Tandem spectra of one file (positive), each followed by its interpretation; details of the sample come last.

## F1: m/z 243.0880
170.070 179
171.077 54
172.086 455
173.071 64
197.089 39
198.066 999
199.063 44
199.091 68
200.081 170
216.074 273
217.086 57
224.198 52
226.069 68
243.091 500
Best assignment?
Tentative: lumichrome (C12H10N4O2, [M+H]+), Cc1cc2nc3[nH]c(=O)[nH]c(=O)c3nc2cc1C, or a close isomer. Retention time: 3.5 min.
Annotated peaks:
  170.070 C10H8N3+ (loss of C2H3NO2)
  172.086 C10H10N3+ (loss of C2HNO2)
  198.066 C11H8N3O+ (loss of CH3NO)
  200.081 C11H10N3O+ (loss of HNCO)

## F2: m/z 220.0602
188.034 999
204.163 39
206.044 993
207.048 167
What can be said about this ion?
Likely formula C11H9NO4 ([M+H]+, ion C11H10NO4+). Retention time: 3.9 min.
Structure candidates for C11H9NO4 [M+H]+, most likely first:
  16% COC(=O)c1c(O)c2ccccc2[nH]c1=O
  84% not listed
Annotated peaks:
  188.034 C10H6NO3+ (loss of CH4O)
  206.044 C10H8NO4+ (loss of CH2)

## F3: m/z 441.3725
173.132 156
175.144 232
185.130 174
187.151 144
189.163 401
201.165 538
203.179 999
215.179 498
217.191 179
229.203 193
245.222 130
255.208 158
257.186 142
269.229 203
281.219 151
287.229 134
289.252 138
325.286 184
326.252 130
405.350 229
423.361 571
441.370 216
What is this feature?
Ion formula C30H49O2+; adduct and structure open. Class: Prenol lipids. Retention time: 5.2 min.
Annotated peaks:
  173.132 C13H17+
  189.163 C14H21+
  201.165 C15H21+
  203.179 C15H23+
  215.179 C16H23+
  289.252 C20H33O+ (loss of C10H16O)
  405.350 C30H45+ (loss of 2 H2O)
  423.361 C30H47O+ (loss of H2O)
  441.370 precursor

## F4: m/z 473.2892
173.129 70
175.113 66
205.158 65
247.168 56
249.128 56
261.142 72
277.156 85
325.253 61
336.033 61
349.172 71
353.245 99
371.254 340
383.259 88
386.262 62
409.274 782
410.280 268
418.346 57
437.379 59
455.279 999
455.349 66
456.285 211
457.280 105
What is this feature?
Ion formula C28H41O6+; adduct and structure open. Retention time: 5.5 min.
Annotated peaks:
  205.158 C14H21O+
  247.168 C16H23O2+
  325.253 C23H33O+ (loss of C5H8O5)
  383.259 C25H35O3+ (loss of C3H6O3)
  409.274 C27H37O3+ (loss of CH2O2 + H2O)
  455.279 C28H39O5+ (loss of H2O)

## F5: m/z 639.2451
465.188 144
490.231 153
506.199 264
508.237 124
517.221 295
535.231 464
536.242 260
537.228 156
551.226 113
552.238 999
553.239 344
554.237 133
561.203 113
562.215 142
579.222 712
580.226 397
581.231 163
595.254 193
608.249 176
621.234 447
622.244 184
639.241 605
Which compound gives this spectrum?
Likely formula C35H34N4O8 ([M+H]+, ion C35H35N4O8+). Retention time: 7.4 min.
Annotated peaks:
  465.188 C25H27N3O6+•
  508.237 C32H32N2O4+•
  536.242 C34H34NO5+ (loss of CHN3O3)
  552.238 C34H34NO6+ (loss of CHN3O2)
  561.203 C34H29N2O6+ (loss of CH6N2O2)
  579.222 C33H31N4O6+ (loss of C2H4O2)
  595.254 C34H35N4O6+ (loss of CO2)
  621.234 C35H33N4O7+ (loss of H2O)
  622.244 C35H34N4O7+•
  639.241 precursor

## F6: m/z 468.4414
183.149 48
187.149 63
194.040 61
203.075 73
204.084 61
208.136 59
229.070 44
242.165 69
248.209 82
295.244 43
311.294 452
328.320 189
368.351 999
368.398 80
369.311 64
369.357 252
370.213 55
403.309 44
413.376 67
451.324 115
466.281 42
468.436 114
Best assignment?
Ion formula C29H58NO3+; adduct and structure open. Retention time: 8.0 min.
Annotated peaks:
  311.294 C20H39O2+ (loss of C9H19NO)
  328.320 C20H42NO2+ (loss of C9H16O)
  368.351 C23H46NO2+ (loss of C6H12O)
  468.436 precursor

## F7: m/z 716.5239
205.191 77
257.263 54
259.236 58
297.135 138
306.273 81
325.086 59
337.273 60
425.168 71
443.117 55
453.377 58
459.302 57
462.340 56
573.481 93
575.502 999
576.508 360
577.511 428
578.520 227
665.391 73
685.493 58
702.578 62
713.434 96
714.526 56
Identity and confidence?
Level 3: PE 34:2 | C39H74NO8P | [M+H]+. Retention time: 8.8 min.
Annotated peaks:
  297.135 C18H19NO3+•
  337.273 C21H37O3+
  575.502 C37H67O4+ (loss of C2H8NO4P)

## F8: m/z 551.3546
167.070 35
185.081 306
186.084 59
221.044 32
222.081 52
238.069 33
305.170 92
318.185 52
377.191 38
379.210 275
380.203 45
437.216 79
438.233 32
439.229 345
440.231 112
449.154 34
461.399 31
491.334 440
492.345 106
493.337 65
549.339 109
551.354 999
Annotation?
Likely formula C29H52O8 ([M+Na]+, ion C29H52NaO8+). Retention time: 9.0 min.
Annotated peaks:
  167.070 C9H11O3+
  185.081 C9H13O4+
  221.044 C11H9O5+
  377.191 C19H30NaO6+ (loss of C10H22O2)
  379.210 C19H32NaO6+ (loss of C10H20O2)
  437.216 C21H34NaO8+ (loss of C8H18)
  439.229 C21H36NaO8+ (loss of C8H16)
  491.334 C27H48NaO6+ (loss of C2H4O2)
  492.345 C29H48O6+•
  551.354 precursor

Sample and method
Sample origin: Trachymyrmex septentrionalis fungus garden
Mass spectrometer: maXis
Sample: extract: dichloromethane/methanol; material: fungus garden; method: C18 reversed phase, ESI, maXis Q-TOF
Study: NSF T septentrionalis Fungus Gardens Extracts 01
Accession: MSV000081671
